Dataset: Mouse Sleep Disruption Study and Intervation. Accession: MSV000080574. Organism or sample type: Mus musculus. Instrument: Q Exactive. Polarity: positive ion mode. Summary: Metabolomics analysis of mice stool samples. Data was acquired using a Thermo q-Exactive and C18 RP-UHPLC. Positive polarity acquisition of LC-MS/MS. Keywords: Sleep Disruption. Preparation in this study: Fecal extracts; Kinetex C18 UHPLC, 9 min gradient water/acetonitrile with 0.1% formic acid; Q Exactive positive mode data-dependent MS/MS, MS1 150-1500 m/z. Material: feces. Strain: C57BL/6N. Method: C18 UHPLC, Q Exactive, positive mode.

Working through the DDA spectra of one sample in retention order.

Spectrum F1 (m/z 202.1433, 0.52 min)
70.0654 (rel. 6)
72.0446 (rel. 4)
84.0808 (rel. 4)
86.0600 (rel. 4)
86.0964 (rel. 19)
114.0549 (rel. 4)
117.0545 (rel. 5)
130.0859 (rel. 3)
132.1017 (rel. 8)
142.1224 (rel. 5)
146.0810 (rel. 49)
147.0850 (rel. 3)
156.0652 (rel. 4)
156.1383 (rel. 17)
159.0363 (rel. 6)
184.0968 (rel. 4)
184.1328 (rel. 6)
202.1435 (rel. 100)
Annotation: Main product ions: 184.1328 C10H18NO2+, 156.1383 C9H18NO+, 146.0810 C6H12NO3+, 132.1017 C6H14NO2+, 86.0964 C5H12N+, 70.0654 C4H8N+. The ion is C10H20NO3+.

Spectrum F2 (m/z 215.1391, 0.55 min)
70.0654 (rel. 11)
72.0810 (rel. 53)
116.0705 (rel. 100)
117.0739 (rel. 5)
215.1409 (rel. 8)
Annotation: Peaks explained: 116.0705 C5H10NO2+, 72.0810 C4H10N+, 70.0654 C4H8N+. Level 2: Valylproline | C10H18N2O3 | [M+H]+ | CC(C)C(N)C(=O)N1CCCC1C(=O)O

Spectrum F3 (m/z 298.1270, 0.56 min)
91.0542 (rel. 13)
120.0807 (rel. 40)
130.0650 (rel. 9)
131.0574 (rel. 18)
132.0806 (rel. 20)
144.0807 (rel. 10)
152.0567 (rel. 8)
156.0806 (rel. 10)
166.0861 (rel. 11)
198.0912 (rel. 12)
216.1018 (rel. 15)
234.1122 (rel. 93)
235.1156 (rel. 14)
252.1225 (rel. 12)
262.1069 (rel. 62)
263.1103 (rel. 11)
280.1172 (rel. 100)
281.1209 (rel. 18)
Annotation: Level 3: related to the [M+H]+ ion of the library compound, O=CC(NC(Cc1ccccc1)C(=O)O)C(O)C(O)C(O)CO, with -CH2O (-30.0106 Da). (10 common, 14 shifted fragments) Likely C14H19NO6, observed as [M+H]+. The formula is firmer than the structure.

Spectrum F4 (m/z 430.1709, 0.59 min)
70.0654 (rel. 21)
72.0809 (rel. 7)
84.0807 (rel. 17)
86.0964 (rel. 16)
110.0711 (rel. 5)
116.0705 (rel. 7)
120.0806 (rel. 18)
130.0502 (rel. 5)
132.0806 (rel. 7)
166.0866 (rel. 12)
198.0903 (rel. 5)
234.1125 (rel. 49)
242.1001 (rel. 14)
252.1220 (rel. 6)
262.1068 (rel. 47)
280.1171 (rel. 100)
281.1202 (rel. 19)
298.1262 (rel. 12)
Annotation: C19H28NO10+; most likely C19H27NO10 as [M+H]+. No structure assigned.

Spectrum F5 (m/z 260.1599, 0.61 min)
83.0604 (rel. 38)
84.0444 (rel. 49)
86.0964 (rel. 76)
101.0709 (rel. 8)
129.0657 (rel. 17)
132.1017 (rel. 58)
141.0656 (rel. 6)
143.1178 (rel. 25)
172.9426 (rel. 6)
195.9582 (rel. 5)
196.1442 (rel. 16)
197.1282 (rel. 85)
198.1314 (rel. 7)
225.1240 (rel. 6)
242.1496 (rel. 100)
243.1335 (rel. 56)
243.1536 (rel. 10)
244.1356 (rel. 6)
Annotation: Fragment formulas: 242.1496 C11H20N3O3+, 197.1282 C10H17N2O2+, 86.0964 C5H12N+. C11H22N3O4+; most likely C11H21N3O4 as [M+H]+. No structure assigned. Likely class: Carboxylic acids and derivatives.
Possible structures for C11H21N3O4 [M+H]+ (probability): 10% Gln-Ile, CCC(C)C(NC(=O)C(N)CCC(N)=O)C(=O)O; 6% Gln-Leu, CC(C)CC(NC(=O)C(N)CCC(N)=O)C(=O)O; 84% not listed

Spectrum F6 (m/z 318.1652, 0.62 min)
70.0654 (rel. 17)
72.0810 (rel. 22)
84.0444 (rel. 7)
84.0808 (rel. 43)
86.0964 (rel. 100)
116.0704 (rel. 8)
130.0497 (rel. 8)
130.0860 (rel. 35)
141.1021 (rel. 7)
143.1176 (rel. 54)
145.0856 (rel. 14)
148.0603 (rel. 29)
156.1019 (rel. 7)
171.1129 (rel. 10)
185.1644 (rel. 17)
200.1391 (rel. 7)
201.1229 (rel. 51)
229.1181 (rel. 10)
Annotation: Fragment formulas: 201.1229 C9H17N2O3+, 148.0603 C5H10NO4+, 143.1176 C7H15N2O+, 130.0860 C6H12NO2+, 86.0964 C5H12N+, 84.0808 C5H10N+. C13H24N3O6+; most likely C13H23N3O6 as [M+H]+. No structure assigned.

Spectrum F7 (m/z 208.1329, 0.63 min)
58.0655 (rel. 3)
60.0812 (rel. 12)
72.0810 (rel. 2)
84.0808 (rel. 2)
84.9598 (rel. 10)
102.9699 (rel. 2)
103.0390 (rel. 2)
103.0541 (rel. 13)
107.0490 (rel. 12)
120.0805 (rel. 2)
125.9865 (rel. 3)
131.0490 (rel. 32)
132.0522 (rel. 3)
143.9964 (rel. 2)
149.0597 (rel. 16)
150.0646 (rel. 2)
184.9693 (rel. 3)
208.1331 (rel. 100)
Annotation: The ion is C12H18NO2+.

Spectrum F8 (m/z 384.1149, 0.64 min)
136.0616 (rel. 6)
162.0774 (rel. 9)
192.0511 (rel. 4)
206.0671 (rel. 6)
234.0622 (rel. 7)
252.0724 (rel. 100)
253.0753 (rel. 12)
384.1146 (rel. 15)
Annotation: S-N6-succinyladenosine, C14H17N5O8, [M+H]+, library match (level 2). SMILES O=C(O)CC(Nc1ncnc2c1ncn2C1OC(CO)C(O)C1O)C(=O)O. Compound class: Nucleosides, nucleotides, and analogues > Purine nucleosides.

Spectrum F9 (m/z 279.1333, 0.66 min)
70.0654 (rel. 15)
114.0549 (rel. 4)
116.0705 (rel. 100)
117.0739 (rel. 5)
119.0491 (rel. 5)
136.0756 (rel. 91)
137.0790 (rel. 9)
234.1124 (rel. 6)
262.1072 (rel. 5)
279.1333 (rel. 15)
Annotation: Putatively tyrosyl-proline (C14H18N2O4, [M+H]+): NC(Cc1ccc(O)cc1)C(=O)N1CCCC1C(=O)O. Compound class: Organic acids and derivatives > Carboxylic acids and derivatives.

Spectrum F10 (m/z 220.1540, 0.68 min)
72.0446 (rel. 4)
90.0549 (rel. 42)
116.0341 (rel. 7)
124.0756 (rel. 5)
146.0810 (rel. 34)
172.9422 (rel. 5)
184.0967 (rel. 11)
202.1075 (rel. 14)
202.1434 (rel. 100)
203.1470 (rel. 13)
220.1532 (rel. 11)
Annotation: C10H22NO4+; most likely C10H21NO4 as [M+H]+. No structure assigned.

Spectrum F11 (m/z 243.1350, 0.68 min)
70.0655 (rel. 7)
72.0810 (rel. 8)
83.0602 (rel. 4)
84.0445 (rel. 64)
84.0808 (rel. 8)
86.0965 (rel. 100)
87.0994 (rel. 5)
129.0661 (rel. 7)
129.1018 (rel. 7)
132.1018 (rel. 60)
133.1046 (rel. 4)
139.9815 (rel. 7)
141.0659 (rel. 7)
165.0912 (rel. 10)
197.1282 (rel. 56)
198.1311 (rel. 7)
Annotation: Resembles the [M+H]+ spectrum of Pyroglutamylvaline (CC(C)C(NC(=O)C1CCC(=O)N1)C(=O)O, m/z 229.1183); the precursor differs by +CH2. 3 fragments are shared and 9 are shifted. Ion C11H19N2O4+, neutral C11H18N2O4. Likely change: one more CH2 (methylated form or homolog). The link is tentative.

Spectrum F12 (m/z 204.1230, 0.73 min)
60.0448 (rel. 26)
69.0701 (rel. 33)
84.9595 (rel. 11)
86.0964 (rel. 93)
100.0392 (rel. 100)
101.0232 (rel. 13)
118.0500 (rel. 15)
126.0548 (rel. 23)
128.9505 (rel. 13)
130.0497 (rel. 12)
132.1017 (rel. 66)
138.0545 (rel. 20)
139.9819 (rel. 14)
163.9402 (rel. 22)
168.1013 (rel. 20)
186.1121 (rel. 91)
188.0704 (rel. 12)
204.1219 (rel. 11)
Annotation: The ion is C9H18NO4+.

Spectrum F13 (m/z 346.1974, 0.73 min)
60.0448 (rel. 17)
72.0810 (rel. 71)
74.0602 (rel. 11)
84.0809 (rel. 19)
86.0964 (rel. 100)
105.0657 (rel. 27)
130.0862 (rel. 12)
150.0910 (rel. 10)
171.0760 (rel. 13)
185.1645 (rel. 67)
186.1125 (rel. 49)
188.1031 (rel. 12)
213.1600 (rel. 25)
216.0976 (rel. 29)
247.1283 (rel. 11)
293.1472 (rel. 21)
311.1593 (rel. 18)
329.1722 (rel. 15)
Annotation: C15H28N3O6+; most likely C15H27N3O6 as [M+H]+. No structure assigned. Likely class: Polypeptides.
Possible structures for C15H27N3O6 [M+H]+ (probability): 7% Val-Leu-Asp, CC(C)CC(NC(=O)C(N)C(C)C)C(=O)NC(CC(=O)O)C(=O)O; 4% Val-Ile-Asp, CCC(C)C(NC(=O)C(N)C(C)C)C(=O)NC(CC(=O)O)C(=O)O; 89% not listed

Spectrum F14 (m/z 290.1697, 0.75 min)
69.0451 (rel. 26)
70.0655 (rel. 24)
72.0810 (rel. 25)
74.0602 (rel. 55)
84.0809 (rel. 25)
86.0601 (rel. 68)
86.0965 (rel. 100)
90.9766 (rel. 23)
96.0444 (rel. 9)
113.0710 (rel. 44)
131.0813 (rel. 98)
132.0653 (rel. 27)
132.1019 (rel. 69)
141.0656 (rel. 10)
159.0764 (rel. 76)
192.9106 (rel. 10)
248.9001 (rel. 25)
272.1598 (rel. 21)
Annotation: C12H24N3O5+; most likely C12H23N3O5 as [M+H]+. No structure assigned. Likely class: Carboxylic acids and derivatives.
Possible structures for C12H23N3O5 [M+H]+ (probability): 15% Gly-Thr-Leu, CC(C)CC(NC(=O)C(NC(=O)CN)C(C)O)C(=O)O; 3% Gly-Thr-Ile, CCC(C)C(NC(=O)C(NC(=O)CN)C(C)O)C(=O)O; 82% not listed

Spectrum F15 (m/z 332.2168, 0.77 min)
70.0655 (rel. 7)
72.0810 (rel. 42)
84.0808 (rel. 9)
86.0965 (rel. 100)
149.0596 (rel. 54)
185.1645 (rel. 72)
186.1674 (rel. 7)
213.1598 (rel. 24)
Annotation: C15H30N3O5+; most likely C15H29N3O5 as [M+H]+. No structure assigned.

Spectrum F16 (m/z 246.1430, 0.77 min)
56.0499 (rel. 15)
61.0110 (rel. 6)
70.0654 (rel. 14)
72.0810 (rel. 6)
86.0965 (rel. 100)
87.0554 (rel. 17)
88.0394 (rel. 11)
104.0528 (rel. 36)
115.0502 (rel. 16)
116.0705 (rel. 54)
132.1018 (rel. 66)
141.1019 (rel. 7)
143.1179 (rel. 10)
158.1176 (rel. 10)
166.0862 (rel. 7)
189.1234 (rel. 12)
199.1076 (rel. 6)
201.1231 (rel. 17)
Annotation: C10H20N3O4+; most likely C10H19N3O4 as [M+H]+. No structure assigned. Likely class: Carboxylic acids and derivatives.
Possible structures for C10H19N3O4 [M+H]+ (probability): 7% Asparaginyl-Isoleucine, CCC(C)C(NC(=O)C(N)CC(N)=O)C(=O)O; 5% Asn-Leu, CC(C)CC(NC(=O)C(N)CC(N)=O)C(=O)O; 88% not listed

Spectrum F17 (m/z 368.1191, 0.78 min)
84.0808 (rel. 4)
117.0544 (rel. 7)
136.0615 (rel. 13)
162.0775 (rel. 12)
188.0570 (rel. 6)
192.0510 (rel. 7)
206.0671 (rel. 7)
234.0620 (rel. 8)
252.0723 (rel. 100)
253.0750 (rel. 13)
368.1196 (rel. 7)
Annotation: Peaks explained: 252.0723 C9H10N5O4+, 136.0615 C5H6N5+. C14H18N5O7+; most likely C14H17N5O7 as [M+H]+. No structure assigned. Likely class: Purine nucleosides.
Possible structures for C14H17N5O7 [M+H]+ (probability): 21% O=C(O)CC(Nc1ncnc2c1ncn2C1CC(O)C(CO)O1)C(=O)O (in silico); 79% not listed

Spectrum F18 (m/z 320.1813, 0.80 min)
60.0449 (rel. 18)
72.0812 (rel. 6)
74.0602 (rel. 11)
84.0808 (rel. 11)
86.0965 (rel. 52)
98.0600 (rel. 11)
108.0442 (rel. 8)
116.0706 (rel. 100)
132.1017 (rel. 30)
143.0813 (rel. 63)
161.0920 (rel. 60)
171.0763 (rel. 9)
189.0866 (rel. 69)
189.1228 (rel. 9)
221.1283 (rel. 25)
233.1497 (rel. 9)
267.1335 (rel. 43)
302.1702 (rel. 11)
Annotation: C13H26N3O6+; most likely C13H25N3O6 as [M+H]+. No structure assigned.
Possible structures for C13H25N3O6 [M+H]+ (probability): 11% Ser-Thr-Ile, CCC(C)C(NC(=O)C(NC(=O)C(N)CO)C(C)O)C(=O)O; 9% Ser-Thr-Leu, CC(C)CC(NC(=O)C(NC(=O)C(N)CO)C(C)O)C(=O)O; 80% not listed

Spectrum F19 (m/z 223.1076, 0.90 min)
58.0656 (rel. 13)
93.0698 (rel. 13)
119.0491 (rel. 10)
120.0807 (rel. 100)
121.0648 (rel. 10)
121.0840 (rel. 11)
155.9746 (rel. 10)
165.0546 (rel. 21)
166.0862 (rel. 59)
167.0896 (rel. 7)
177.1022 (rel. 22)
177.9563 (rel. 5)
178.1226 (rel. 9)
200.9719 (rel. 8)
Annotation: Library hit: Glycyl-L-phenylalanine; C11H14N2O3; [M+H]+; C(c1ccccc1)C(NC(=O)CN)C(=O)O. (Organic acids and derivatives / Carboxylic acids and derivatives)

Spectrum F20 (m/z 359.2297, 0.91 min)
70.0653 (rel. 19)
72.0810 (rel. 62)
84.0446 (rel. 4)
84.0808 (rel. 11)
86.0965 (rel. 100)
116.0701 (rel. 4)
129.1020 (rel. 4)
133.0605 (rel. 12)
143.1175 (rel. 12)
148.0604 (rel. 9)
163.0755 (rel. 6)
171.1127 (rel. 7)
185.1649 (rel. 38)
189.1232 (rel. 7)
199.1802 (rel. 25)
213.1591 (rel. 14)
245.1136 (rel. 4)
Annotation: C16H31N4O5+; most likely C16H30N4O5 as [M+H]+. No structure assigned.

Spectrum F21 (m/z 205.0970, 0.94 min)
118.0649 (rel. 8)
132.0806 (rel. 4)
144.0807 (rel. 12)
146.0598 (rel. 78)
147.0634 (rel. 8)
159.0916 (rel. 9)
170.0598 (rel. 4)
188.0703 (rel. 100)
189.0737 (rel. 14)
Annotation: Neutral losses: H3N (ammonia) to 188.0703. Putatively Tryptophan (C11H12N2O2, [M+H]+): NC(Cc1c[nH]c2ccccc12)C(=O)O The spectrum does not separate it from O=C(O)CNCc1c[nH]c2ccccc12.

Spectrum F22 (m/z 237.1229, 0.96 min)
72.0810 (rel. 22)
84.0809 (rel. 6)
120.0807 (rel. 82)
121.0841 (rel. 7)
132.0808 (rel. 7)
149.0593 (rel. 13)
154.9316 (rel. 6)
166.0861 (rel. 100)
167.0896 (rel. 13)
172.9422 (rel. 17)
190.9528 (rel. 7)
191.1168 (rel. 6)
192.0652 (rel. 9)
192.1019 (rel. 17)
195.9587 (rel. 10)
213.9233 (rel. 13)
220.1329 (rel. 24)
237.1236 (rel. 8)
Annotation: Peaks explained: 192.1019 C11H14NO2+, 192.0652 C10H10NO3+, 166.0861 C9H12NO2+, 149.0593 C9H9O2+, 120.0807 C8H10N+, 72.0810 C4H10N+. C12H17N2O3+; most likely C12H16N2O3 as [M+H]+. No structure assigned. Likely class: Carboxylic acids and derivatives.
Possible structures for C12H16N2O3 [M+H]+ (probability): 16% Ala-phe, CC(N)C(=O)NC(Cc1ccccc1)C(=O)O; 10% beta-Ala-Phe, NCCC(=O)NC(Cc1ccccc1)C(=O)O; 3% 2-[[2-(methylamino)acetyl]amino]-3-phenylpropanoic acid, CNCC(=O)NC(Cc1ccccc1)C(=O)O (in silico); 71% not listed

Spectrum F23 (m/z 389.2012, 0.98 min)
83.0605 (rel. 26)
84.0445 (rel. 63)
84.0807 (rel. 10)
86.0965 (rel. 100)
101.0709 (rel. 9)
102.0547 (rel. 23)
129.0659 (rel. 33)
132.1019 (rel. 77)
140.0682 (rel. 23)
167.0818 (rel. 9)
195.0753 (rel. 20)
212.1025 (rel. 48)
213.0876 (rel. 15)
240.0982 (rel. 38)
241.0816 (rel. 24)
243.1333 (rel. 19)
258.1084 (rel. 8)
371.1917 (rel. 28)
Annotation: C16H29N4O7+; most likely C16H28N4O7 as [M+H]+. No structure assigned. Likely class: Carboxylic acids and derivatives.
Possible structures for C16H28N4O7 [M+H]+ (probability): 34% Gln-Glu-Leu, CC(C)CC(NC(=O)C(CCC(=O)O)NC(=O)C(N)CCC(N)=O)C(=O)O; 9% Gln-Glu-Ile, CCC(C)C(NC(=O)C(CCC(=O)O)NC(=O)C(N)CCC(N)=O)C(=O)O; 8% Glu-Gln-Leu, CC(C)CC(NC(=O)C(CCC(N)=O)NC(=O)C(N)CCC(=O)O)C(=O)O; 49% not listed

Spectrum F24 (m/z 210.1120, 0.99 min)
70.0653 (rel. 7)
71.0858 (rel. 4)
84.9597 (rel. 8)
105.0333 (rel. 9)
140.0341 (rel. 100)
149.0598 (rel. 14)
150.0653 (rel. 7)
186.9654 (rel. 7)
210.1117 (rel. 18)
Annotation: Fragments: 149.0598 C9H9O2+, 140.0341 C6H6NO3+, 105.0333 C7H5O+, 71.0858 C5H11+, 70.0653 C4H8N+. C11H16NO3+; most likely C11H15NO3 as [M+H]+. No structure assigned.
Possible structures for C11H15NO3 [M+H]+ (probability): 13% CC(C)CCOC(=O)c1cccnc1O (in silico); 87% not listed

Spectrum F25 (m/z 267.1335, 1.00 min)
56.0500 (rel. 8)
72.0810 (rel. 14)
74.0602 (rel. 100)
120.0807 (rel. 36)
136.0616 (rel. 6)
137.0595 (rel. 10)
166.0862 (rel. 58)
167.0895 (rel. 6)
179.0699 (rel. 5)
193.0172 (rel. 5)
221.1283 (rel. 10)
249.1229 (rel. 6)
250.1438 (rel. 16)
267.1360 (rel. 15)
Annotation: Level 2: H-Thr-Phe-OH | C13H18N2O4 | [M+H]+ | CC(O)C(N)C(=O)NC(Cc1ccccc1)C(=O)O

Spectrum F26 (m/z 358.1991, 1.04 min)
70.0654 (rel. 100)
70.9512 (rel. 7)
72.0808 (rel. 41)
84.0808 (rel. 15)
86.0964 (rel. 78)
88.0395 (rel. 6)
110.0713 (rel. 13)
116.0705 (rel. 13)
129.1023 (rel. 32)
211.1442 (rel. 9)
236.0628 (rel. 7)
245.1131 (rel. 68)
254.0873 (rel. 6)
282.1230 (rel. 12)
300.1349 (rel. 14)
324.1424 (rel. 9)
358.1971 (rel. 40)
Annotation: C16H28N3O6+; most likely C16H27N3O6 as [M+H]+. No structure assigned.

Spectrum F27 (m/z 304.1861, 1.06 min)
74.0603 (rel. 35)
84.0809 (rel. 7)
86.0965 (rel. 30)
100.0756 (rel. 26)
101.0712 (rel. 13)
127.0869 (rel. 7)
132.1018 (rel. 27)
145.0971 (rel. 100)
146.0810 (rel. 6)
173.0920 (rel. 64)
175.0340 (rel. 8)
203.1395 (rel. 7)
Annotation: Fragments: 173.0920 C7H13N2O3+, 145.0971 C6H13N2O2+, 86.0965 C5H12N+, 74.0603 C3H8NO+. C13H26N3O5+; most likely C13H25N3O5 as [M+H]+. No structure assigned. Likely class: Polypeptides.
Possible structures for C13H25N3O5 [M+H]+ (probability): 11% Ala-Thr-Leu, CC(C)CC(NC(=O)C(NC(=O)C(C)N)C(C)O)C(=O)O; 6% Thr-Ala-Leu, CC(C)CC(NC(=O)C(C)NC(=O)C(N)C(C)O)C(=O)O; 4% Ala-Thr-Ile, CCC(C)C(NC(=O)C(NC(=O)C(C)N)C(C)O)C(=O)O; 79% not listed

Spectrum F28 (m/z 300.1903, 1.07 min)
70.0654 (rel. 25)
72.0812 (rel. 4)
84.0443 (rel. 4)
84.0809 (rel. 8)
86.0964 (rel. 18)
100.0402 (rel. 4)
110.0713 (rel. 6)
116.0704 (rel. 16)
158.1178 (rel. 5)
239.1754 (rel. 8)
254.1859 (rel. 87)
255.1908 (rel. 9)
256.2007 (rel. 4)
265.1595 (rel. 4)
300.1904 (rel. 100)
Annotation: C14H26N3O4+; most likely C14H25N3O4 as [M+H]+. No structure assigned.

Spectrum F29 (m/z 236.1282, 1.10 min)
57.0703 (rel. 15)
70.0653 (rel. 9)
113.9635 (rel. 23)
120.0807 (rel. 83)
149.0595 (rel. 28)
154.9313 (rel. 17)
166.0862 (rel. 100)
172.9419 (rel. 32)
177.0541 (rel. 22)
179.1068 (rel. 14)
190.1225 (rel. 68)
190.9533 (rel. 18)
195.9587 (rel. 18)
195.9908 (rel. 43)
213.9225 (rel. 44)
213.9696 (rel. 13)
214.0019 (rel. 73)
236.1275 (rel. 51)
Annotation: Assigned ions: 166.0862 C9H12NO2+, 120.0807 C8H10N+. C13H18NO3+; most likely C13H17NO3 as [M+H]+. No structure assigned. Likely class: Carboxylic acids and derivatives.
